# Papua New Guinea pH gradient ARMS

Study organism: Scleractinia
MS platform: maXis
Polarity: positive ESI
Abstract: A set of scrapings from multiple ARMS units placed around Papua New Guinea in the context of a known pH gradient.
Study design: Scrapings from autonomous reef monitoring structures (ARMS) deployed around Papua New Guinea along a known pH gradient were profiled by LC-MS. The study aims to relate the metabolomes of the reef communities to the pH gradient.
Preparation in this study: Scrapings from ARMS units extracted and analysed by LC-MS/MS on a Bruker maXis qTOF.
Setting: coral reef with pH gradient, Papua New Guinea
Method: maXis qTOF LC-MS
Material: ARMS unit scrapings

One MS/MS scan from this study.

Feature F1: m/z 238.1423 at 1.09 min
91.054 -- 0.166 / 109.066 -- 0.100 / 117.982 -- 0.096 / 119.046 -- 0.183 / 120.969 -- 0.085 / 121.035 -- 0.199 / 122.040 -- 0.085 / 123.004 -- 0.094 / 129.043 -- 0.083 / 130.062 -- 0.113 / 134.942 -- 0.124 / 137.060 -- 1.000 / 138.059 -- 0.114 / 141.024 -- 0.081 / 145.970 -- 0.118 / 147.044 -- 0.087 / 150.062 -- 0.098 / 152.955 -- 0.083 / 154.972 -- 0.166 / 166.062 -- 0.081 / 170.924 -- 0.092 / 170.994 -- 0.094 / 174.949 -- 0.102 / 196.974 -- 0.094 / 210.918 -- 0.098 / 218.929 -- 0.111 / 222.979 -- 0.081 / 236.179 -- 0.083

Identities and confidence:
F1 (238.1423): Composition C13H20NO3+; not identified further.
Peak formulas, by exact mass: m/z 91.054 C7H7+; m/z 109.066 C7H9O+; m/z 137.060 C8H9O2+
